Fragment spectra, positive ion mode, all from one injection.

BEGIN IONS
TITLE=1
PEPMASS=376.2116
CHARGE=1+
93.0699 1 C7H9+
107.0855 4 C8H11+
109.0648 1 C7H9O+
111.0805 1 C7H11O+
119.0857 1 C9H11+
125.0961 2 C8H13O+
127.0757 1 C7H11O2+
135.0805 1 C9H11O+
153.0909 2 C9H13O2+
161.0963 1 C11H13O+
167.0705 1 C9H11O3+
175.0759 1 C11H11O2+
177.0911 1 C11H13O2+
188.1060 1 C12H14NO+
206.1177 17 C12H16NO2+
235.0955 1 C13H15O4+
253.1077 1 C13H17O5+
263.0917 1 C14H15O5+
281.1024 2
295.1185 2
298.1800 2 C19H24NO2+
299.1107 1
309.0966 1
313.1270 2
316.1903 2 C19H26NO3+
323.1119 1
327.1071 1
330.1372 1
332.2224 5 C20H30NO3+
340.1912 2 C21H26NO3+
341.1237 2
344.1519 1
358.1357 2
358.1669 1
358.2024 11 C21H28NO4+
376.2116 100 C21H30NO5+ precursor
END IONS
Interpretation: C21H30NO5+; most likely C21H29NO5 as [M+H]+. No structure assigned. tR 5.1 min.

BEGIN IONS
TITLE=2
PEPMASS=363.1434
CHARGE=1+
80.0546 17
89.0597 100 C4H9O2+
90.0630 14
102.0675 13
133.0859 43 C6H13O3+
134.0892 10
157.1010 12 C12H13+
171.1169 11 C13H15+
183.1167 11 C14H15+
185.0961 12 C13H13O+
197.0960 12 C14H13O+
201.0907 10 C13H13O2+
211.1120 15 C15H15O+
215.1065 15 C14H15O2+
225.1273 10 C16H17O+
227.1068 10 C15H15O2+
229.1221 12 C15H17O2+
239.1066 14 C16H15O2+
243.0998 11
243.1371 10 C16H19O2+
253.1226 12 C17H17O2+
255.1374 10 C17H19O2+
257.1166 21 C16H17O3+
267.1017 10 C17H15O3+
271.1335 19 C17H19O3+
285.1134 17
299.1280 25 C18H19O4+
299.1644 11
303.1262 13
317.1394 25 C18H21O5+
327.1236 12 C19H19O5+
327.1599 11
331.1247 14
345.1353 33
345.1730 15
363.1459 81 C19H23O7+ precursor
END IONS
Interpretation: C19H23O7+; most likely C19H22O7 as [M+H]+. No structure assigned. tR 5.0 min.

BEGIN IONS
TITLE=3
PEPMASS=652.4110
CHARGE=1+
87.0441 14 C4H7O2+
89.0597 100 C4H9O2+
131.0703 4 C6H11O3+
133.0859 62 C6H13O3+
177.1121 16 C8H17O4+
END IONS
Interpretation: Level 3: C28H58O15 | [M+NH4]+ | HO-PEG14-OH or isomer | OCCOCCOCCOCCOCCOCCOCCOCCOCCOCCOCCOCCOCCOCCO. tR 4.8 min.

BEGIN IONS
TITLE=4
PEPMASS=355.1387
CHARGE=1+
119.0856 39 C9H11+
145.1012 40 C11H13+
147.0805 43 C10H11O+
157.1011 41 C12H13+
159.1167 43 C12H15+
161.0960 53 C11H13O+
163.0754 37 C10H11O2+
173.0960 48 C12H13O+
175.0753 47 C11H11O2+
175.1114 44 C12H15O+
177.0910 42 C11H13O2+
187.1117 52 C13H15O+
189.0909 67 C12H13O2+
203.1066 76 C13H15O2+
213.0912 45 C14H13O2+
215.1067 37 C14H15O2+
217.0859 59 C13H13O3+
217.1223 43 C14H17O2+
231.1017 95 C14H15O3+
231.1378 43 C15H19O2+
235.0956 38 C13H15O4+
245.1171 63 C15H17O3+
249.1116 71 C14H17O4+
259.0957 71 C15H15O4+
263.1266 56
273.1122 63 C16H17O4+
273.1485 42
277.1077 86 C15H17O5+
291.1230 100 C16H19O5+
291.1591 41
305.1031 51
309.1342 57 C16H21O6+
319.1178 69 C17H19O6+
319.1552 43
337.1243 78
338.1640 37
END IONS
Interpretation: C17H23O8+; most likely C17H22O8 as [M+H]+. No structure assigned. tR 4.9 min.

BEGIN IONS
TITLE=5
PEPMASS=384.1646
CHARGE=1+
173.0962 17 C12H13O+
187.1117 19 C13H15O+
196.0968 47 C10H14NO3+
199.1120 19 C14H15O+
201.0911 18 C13H13O2+
215.1065 31 C14H15O2+
229.1226 23 C15H17O2+
233.1174 17 C14H17O3+
243.1016 30 C15H15O3+
243.1383 20 C16H19O2+
245.1174 17 C15H17O3+
257.1169 23 C16H17O3+
259.1325 20 C16H19O3+
261.1116 27 C15H17O4+
271.0974 21 C16H15O4+
275.1275 35 C16H19O4+
285.1118 21 C17H17O4+
285.1480 32
289.1067 40 C16H17O5+
303.1223 64 C17H19O5+
303.1585 35
306.1349 23
307.1177 27 C16H19O6+
317.1019 17 C17H17O6+
321.1329 74 C17H21O6+
331.1169 46 C18H19O6+
331.1538 36
334.1291 21 C17H20NO6+
335.1115 28 C17H19O7+
349.1274 100 C18H21O7+
349.1646 56
352.1394 28 C17H22NO7+
366.1574 34
367.1382 90 C18H23O8+
367.1763 32
384.1626 33 C18H26NO8+ precursor
END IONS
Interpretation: Ion formula C18H26NO8+; adduct and structure open. tR 5.0 min.

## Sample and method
Source given for the study: environmental samples
Instrument: Q Exactive
Study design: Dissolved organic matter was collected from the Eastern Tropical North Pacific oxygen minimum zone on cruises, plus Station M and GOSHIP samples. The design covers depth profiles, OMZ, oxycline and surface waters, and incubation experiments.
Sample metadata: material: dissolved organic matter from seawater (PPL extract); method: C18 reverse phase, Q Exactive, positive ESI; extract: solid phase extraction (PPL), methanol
Dataset: Lab ETNP 2017 and 2018
